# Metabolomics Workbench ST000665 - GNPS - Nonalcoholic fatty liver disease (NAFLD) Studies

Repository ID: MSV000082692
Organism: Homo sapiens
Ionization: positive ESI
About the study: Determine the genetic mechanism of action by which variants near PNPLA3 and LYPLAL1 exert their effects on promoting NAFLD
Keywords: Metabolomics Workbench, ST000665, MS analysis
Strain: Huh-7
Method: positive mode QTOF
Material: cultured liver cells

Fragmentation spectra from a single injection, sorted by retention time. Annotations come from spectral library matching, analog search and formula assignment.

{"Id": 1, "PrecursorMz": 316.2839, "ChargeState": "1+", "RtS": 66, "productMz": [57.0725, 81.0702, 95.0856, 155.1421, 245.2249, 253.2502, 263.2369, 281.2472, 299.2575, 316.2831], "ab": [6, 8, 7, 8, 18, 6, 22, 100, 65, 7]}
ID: C18H38NO3+; most likely C18H34O3 as [M+NH4]+. No structure assigned. Class: Fatty Acyls.
Ranked candidates for C18H34O3 [M+NH4]+: 10-Oxooctadecanoic acid, CCCCCCCCC(=O)CCCCCCCCC(=O)O, p=19%; FA 18:1+1O, CCCCCCCCC1OC1CCCCCCCC(=O)O, p=13%; 9-Oxooctadecanoic acid, CCCCCCCCCC(=O)CCCCCCCC(=O)O, p=10%; 8-oxo-octadecanoic acid, CCCCCCCCCCC(=O)CCCCCCC(=O)O, p=3%; 12-Oxooctadecanoic acid, CCCCCCC(=O)CCCCCCCCCCC(=O)O, p=3%; other, p=52%
Peak formulas, by exact mass: 316.2831 = C18H38NO3+ (precursor); 299.2575 = C18H35O3+; 281.2472 = C18H33O2+; 263.2369 = C18H31O+; 95.0856 = C7H11+; 81.0702 = C6H9+

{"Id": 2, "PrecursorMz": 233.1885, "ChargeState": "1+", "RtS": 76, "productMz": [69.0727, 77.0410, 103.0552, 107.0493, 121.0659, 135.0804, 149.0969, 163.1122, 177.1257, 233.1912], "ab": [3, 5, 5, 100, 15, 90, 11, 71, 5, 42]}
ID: Ion formula C16H25O+; adduct and structure open.
Peak formulas, by exact mass: 233.1912 = C16H25O+ (precursor); 163.1122 = C11H15O+; 149.0969 = C10H13O+; 135.0804 = C9H11O+; 121.0659 = C8H9O+; 107.0493 = C7H7O+; 103.0552 = C8H7+

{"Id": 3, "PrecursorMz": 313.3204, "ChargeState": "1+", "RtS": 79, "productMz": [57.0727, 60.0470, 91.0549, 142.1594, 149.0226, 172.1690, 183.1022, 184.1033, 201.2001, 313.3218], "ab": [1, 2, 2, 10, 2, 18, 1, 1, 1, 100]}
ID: C19H41N2O+; most likely C19H40N2O as [M+H]+. No structure assigned. Class: Carboxylic acids and derivatives.
Ranked candidates for C19H40N2O [M+H]+: CCCCCCCCNCCC(=O)NCCCCCCCC (in silico), p=10%; other, p=90%
Peak formulas, by exact mass: 313.3218 = C19H41N2O+ (precursor); 172.1690 = C10H22NO+; 142.1594 = C9H20N+; 91.0549 = C7H7+

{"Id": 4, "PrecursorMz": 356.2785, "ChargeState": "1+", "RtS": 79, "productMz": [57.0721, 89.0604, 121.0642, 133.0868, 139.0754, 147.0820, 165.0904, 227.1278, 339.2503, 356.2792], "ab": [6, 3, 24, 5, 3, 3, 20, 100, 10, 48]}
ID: Ion formula C20H38NO4+; adduct and structure open. Class: Benzene and substituted derivatives.
Peak formulas, by exact mass: 356.2792 = C20H38NO4+ (precursor); 227.1278 = C12H19O4+; 165.0904 = C10H13O2+; 121.0642 = C8H9O+

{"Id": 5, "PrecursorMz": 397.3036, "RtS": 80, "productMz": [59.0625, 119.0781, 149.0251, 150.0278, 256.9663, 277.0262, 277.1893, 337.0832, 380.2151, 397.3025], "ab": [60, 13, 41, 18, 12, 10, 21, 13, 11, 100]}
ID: Unknown.

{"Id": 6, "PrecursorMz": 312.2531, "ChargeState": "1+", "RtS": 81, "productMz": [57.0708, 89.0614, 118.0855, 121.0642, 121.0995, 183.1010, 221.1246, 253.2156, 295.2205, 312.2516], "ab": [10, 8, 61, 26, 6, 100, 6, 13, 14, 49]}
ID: Ion formula C18H34NO3+; adduct and structure open.
Peak formulas, by exact mass: 312.2516 = C18H34NO3+ (precursor); 253.2156 = C16H29O2+; 183.1010 = C10H15O3+; 121.0642 = C8H9O+; 57.0708 = C4H9+

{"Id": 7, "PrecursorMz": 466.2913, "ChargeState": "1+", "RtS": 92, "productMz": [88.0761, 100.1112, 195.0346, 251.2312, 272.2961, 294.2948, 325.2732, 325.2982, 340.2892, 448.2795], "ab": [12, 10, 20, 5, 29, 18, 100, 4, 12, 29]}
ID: LPE 17:1, C22H44NO7P, [M+H]+; lysophosphatidylethanolamine by its class-specific fragments. The chain is known only by its carbons and double bonds.
Peak formulas, by exact mass: 325.2732 = C20H37O3+; 272.2961 = C17H38NO+; 100.1112 = C6H14N+; 88.0761 = C4H10NO+

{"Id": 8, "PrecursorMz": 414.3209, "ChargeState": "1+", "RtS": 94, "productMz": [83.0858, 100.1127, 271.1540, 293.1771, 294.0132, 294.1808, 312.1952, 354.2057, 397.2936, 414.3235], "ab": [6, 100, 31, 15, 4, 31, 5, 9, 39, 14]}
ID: Ion formula C23H44NO5+; adduct and structure open.
Peak formulas, by exact mass: 414.3235 = C23H44NO5+ (precursor); 397.2936 = C23H41O5+; 271.1540 = C14H23O5+; 83.0858 = C6H11+

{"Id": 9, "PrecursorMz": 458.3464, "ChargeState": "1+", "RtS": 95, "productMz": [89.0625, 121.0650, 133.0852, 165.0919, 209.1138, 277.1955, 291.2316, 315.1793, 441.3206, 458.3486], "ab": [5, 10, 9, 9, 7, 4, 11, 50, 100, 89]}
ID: C25H48NO6+; most likely C25H44O6 as [M+NH4]+. No structure assigned.
Ranked candidates for C25H44O6 [M+NH4]+: CCCCCCC(C)(C)c1ccc(OCCOCCOCCOCCOCCO)cc1, p=50%; CCCCCCCCCc1ccc(OCCOCCOCCOCCOCCO)cc1, p=6%; CCC(C)CCC(CC)c1ccc(OCCOCCOCCOCCOCCO)cc1, p=4%; CCCCCC(C)(CC)c1ccc(OCCOCCOCCOCCOCCO)cc1, p=4%; other, p=36%
Peak formulas, by exact mass: 458.3486 = C25H48NO6+ (precursor); 441.3206 = C25H45O6+; 315.1793 = C16H27O6+; 165.0919 = C10H13O2+; 121.0650 = C8H9O+

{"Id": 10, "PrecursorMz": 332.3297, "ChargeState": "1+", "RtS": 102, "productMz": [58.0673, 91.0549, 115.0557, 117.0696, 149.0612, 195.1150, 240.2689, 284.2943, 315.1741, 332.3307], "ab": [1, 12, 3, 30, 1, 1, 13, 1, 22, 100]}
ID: Benzyl-dimethyl-tetradecylammonium, CCCCCCCCCCCCCC[N+](C)(C)Cc1ccccc1 or a close isomer (C23H42N, [M]+).
Ranked candidates for C23H42N [M]+: Benzyl-dimethyl-tetradecylammonium, CCCCCCCCCCCCCC[N+](C)(C)Cc1ccccc1, p=91%; other, p=9%
Peak formulas, by exact mass: 332.3307 = C23H42N+ (precursor); 240.2689 = C16H34N+; 117.0696 = C9H9+; 91.0549 = C7H7+

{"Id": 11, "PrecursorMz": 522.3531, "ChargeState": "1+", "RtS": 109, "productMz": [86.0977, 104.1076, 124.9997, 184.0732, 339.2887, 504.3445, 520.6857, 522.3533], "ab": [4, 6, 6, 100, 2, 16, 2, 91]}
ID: Level 3: LPC 18:1 | C26H52NO7P | [M+H]+. The chain is known only by its carbons and double bonds.
Peak formulas, by exact mass: 522.3533 = C26H53NO7P+ (precursor); 504.3445 = C26H51NO6P+; 184.0732 = C5H15NO4P+; 124.9997 = C2H6O4P+; 104.1076 = C5H14NO+

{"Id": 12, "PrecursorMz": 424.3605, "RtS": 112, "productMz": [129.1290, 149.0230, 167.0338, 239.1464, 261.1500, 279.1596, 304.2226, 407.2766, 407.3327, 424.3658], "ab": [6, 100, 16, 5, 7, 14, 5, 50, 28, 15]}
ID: No annotation.

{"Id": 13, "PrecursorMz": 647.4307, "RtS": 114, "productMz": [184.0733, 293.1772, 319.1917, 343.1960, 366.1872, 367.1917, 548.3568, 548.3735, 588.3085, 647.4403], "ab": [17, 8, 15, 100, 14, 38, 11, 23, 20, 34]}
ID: No annotation.

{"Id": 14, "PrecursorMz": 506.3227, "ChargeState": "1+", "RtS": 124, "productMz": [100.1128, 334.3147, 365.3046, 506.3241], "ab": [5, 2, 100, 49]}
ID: [M+H]+ of LPE 20:2, C25H48NO7P (rule-based lipid annotation). The chain is known only by its carbons and double bonds.
Peak formulas, by exact mass: 506.3241 = C25H49NO7P+ (precursor); 365.3046 = C23H41O3+; 100.1128 = C6H14N+

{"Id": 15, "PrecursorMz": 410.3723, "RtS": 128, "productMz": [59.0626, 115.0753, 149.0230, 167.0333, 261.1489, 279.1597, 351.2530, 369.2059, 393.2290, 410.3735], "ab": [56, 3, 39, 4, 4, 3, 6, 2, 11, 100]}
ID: Unknown.

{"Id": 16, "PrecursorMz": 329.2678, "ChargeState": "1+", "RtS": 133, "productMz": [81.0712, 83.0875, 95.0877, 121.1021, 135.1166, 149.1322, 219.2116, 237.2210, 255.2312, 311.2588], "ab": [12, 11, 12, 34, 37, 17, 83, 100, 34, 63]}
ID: C19H36O4, [M+H]+: MG 16:1 or an isomer (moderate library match). The chain is known only by its carbons and double bonds.
Peak formulas, by exact mass: 311.2588 = C19H35O3+; 237.2210 = C16H29O+; 219.2116 = C16H27+; 149.1322 = C11H17+; 135.1166 = C10H15+; 121.1021 = C9H13+

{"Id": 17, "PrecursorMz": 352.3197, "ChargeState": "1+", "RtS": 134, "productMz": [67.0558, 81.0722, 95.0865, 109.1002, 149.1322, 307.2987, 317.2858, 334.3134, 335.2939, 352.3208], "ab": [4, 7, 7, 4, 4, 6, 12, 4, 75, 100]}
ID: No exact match. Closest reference: Arachidoyl Ethanolamide, CCCCCCCCCCCCCCCCCCCC(=O)NCCO ([M+H]+ 356.3523), shifted by -4.0313 (-H4). Likely C22H41NO2, observed as [M+H]+. The scaffold is a hypothesis.
Peak formulas, by exact mass: 352.3208 = C22H42NO2+ (precursor); 335.2939 = C22H39O2+; 95.0865 = C7H11+

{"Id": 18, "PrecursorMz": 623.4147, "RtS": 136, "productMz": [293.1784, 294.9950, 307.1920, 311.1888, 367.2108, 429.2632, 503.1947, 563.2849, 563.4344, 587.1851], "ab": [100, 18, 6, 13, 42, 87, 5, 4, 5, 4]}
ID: No confident match or formula.

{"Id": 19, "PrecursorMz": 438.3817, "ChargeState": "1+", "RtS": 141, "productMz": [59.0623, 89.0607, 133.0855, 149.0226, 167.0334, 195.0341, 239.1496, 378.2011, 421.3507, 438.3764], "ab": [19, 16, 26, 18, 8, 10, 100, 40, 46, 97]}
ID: C23H52NO6+; most likely C23H48O6 as [M+NH4]+. No structure assigned. Class: Organooxygen compounds.
Ranked candidates for C23H48O6 [M+NH4]+: 2-[2-[2-[2-(2-tridecoxyethoxy)ethoxy]ethoxy]ethoxy]ethanol, CCCCCCCCCCCCCOCCOCCOCCOCCOCCO, p=20%; CCCCCCCCCCCC(C)OCCOCCOCCOCCOCCO (in silico), p=8%; CC(C)CC(C)CCCC(C)CCOCCOCCOCCOCCOCCO, p=3%; other, p=69%
Peak formulas, by exact mass: 438.3764 = C23H52NO6+ (precursor); 421.3507 = C23H49O6+; 239.1496 = C10H23O6+

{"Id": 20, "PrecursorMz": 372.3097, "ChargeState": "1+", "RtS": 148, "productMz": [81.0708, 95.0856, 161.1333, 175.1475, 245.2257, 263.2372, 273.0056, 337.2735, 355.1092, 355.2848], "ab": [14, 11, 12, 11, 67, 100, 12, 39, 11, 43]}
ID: Ion formula C21H42NO4+; adduct and structure open. Class: Fatty Acyls.
Peak formulas, by exact mass: 355.2848 = C21H39O4+; 337.2735 = C21H37O3+; 263.2372 = C18H31O+; 245.2257 = C18H29+; 175.1475 = C13H19+; 161.1333 = C12H17+; 95.0856 = C7H11+; 81.0708 = C6H9+

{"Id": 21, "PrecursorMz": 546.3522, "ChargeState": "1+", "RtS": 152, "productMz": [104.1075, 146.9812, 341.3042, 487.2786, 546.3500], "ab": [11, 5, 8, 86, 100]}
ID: Lipid LPC 18:0 (C26H54NO7P, [M+Na]+), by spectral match.
Peak formulas, by exact mass: 546.3500 = C26H54NNaO7P+ (precursor); 487.2786 = C23H45NaO7P+; 341.3042 = C21H41O3+; 146.9812 = C2H5NaO4P+; 104.1075 = C5H14NO+

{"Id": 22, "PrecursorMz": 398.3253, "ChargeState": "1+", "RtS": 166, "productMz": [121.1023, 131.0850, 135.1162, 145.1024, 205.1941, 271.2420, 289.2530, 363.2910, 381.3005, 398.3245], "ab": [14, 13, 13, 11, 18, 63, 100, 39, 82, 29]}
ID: Ion formula C23H44NO4+; adduct and structure open. Class: Glycerolipids.
Peak formulas, by exact mass: 398.3245 = C23H44NO4+ (precursor); 381.3005 = C23H41O4+; 363.2910 = C23H39O3+; 289.2530 = C20H33O+; 271.2420 = C20H31+; 205.1941 = C15H25+; 145.1024 = C11H13+; 135.1162 = C10H15+; 131.0850 = C10H11+; 121.1023 = C9H13+

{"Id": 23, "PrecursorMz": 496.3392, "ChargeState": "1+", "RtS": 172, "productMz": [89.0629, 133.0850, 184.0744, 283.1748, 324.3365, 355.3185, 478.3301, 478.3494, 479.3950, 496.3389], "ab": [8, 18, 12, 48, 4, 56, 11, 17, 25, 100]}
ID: Level 4: C24H51NO7P+.
Peak formulas, by exact mass: 496.3389 = C24H51NO7P+ (precursor); 478.3301 = C24H49NO6P+; 184.0744 = C5H15NO4P+

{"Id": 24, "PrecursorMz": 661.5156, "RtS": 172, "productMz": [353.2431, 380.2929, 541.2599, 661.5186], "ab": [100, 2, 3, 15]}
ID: Unassigned.

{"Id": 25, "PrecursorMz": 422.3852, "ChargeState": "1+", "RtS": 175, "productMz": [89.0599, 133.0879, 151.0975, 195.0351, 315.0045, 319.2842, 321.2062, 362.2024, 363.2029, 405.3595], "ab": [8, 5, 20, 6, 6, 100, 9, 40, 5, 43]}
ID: C23H52NO5+; most likely C23H48O5 as [M+NH4]+. No structure assigned.
Peak formulas, by exact mass: 405.3595 = C23H49O5+; 319.2842 = C18H39O4+; 151.0975 = C6H15O4+

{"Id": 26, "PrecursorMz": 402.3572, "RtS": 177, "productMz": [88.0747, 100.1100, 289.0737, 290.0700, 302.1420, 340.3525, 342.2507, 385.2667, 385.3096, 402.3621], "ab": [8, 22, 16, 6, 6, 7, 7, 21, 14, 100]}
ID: Unassigned.

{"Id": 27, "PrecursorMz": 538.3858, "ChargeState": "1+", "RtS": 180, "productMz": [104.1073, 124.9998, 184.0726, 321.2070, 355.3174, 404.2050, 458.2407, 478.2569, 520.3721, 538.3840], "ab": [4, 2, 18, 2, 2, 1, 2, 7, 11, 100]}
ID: Lipid: LPC 19:0 (C27H56NO7P, [M+H]+).
Peak formulas, by exact mass: 538.3840 = C27H57NO7P+ (precursor); 184.0726 = C5H15NO4P+; 124.9998 = C2H6O4P+; 104.1073 = C5H14NO+

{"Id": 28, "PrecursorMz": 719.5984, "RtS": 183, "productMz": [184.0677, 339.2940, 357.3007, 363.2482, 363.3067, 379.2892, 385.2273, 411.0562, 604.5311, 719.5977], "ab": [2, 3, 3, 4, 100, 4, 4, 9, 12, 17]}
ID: Not annotated.

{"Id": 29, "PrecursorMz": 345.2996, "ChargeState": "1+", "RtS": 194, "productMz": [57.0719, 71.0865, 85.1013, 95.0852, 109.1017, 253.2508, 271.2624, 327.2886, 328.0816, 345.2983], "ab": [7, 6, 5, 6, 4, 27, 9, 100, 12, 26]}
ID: Ion formula C20H41O4+; adduct and structure open. Class: Glycerolipids.
Peak formulas, by exact mass: 345.2983 = C20H41O4+ (precursor); 327.2886 = C20H39O3+; 271.2624 = C17H35O2+; 95.0852 = C7H11+; 85.1013 = C6H13+; 71.0865 = C5H11+

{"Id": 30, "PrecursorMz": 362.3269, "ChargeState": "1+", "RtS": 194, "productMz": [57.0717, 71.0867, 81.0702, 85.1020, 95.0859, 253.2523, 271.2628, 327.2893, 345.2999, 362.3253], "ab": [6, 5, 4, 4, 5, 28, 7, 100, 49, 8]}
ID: Ion formula C20H44NO4+; adduct and structure open. Class: Glycerolipids.
Peak formulas, by exact mass: 362.3253 = C20H44NO4+ (precursor); 345.2999 = C20H41O4+; 327.2893 = C20H39O3+; 271.2628 = C17H35O2+; 253.2523 = C17H33O+; 95.0859 = C7H11+

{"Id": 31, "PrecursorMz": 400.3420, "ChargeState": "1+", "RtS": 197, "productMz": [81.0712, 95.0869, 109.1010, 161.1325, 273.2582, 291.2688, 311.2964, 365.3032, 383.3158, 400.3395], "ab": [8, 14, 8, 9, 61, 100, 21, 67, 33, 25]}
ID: Ion formula C23H46NO4+; adduct and structure open.
Peak formulas, by exact mass: 400.3395 = C23H46NO4+ (precursor); 383.3158 = C23H43O4+; 365.3032 = C23H41O3+; 311.2964 = C20H39O2+; 291.2688 = C20H35O+; 273.2582 = C20H33+; 161.1325 = C12H17+; 109.1010 = C8H13+

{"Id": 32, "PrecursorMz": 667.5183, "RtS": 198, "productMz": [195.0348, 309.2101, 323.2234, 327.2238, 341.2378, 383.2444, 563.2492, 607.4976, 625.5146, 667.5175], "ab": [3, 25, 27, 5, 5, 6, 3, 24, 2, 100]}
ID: Unknown.

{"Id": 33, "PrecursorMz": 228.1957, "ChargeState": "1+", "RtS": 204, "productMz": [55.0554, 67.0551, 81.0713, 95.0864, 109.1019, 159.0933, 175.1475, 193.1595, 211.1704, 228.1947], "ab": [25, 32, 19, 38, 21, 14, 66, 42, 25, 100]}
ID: Ion formula C13H26NO2+; adduct and structure open. Class: Fatty Acyls.
Peak formulas, by exact mass: 228.1947 = C13H26NO2+ (precursor); 211.1704 = C13H23O2+; 193.1595 = C13H21O+; 175.1475 = C13H19+; 109.1019 = C8H13+; 95.0864 = C7H11+; 67.0551 = C5H7+

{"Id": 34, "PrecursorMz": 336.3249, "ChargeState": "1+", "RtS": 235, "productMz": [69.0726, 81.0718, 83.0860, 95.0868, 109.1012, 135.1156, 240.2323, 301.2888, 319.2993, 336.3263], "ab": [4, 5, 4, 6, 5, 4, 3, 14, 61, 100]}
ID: Ion formula C22H42NO+; adduct and structure open.
Peak formulas, by exact mass: 336.3263 = C22H42NO+ (precursor); 319.2993 = C22H39O+; 301.2888 = C22H37+; 240.2323 = C15H30NO+; 109.1012 = C8H13+; 83.0860 = C6H11+

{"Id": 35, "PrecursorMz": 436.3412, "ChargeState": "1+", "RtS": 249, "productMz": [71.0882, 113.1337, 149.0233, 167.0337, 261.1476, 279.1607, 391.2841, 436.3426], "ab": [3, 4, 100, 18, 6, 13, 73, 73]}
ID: C26H46NO4+; most likely C26H42O4 as [M+NH4]+. No structure assigned. Class: Benzene and substituted derivatives.
Peak formulas, by exact mass: 436.3426 = C26H46NO4+ (precursor); 391.2841 = C24H39O4+; 279.1607 = C16H23O4+; 167.0337 = C8H7O4+; 149.0233 = C8H5O3+

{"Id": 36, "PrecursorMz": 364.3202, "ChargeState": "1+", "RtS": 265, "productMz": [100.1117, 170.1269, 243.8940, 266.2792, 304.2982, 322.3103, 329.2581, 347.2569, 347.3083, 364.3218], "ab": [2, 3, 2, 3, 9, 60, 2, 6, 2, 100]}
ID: Ion formula C23H42NO2+; adduct and structure open. This ion alone may not settle the call.
Peak formulas, by exact mass: 364.3218 = C23H42NO2+ (precursor); 322.3103 = C21H40NO+; 304.2982 = C21H38N+

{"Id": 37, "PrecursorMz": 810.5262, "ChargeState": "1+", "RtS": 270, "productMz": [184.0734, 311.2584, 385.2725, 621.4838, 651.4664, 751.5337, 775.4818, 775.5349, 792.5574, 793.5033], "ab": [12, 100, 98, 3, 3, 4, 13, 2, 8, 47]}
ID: C44H77NO10P+; most likely C44H73O10P as [M+NH4]+. No structure assigned. Class: Glycerophospholipids.
Peak formulas, by exact mass: 793.5033 = C44H74O10P+; 311.2584 = C19H35O3+; 184.0734 = C5H15NO4P+

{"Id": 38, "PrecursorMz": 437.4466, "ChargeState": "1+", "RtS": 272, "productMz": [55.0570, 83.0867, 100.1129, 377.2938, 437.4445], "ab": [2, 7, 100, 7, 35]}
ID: C28H57N2O+; most likely C28H56N2O as [M+H]+. No structure assigned.
Peak formulas, by exact mass: 437.4445 = C28H57N2O+ (precursor); 100.1129 = C6H14N+
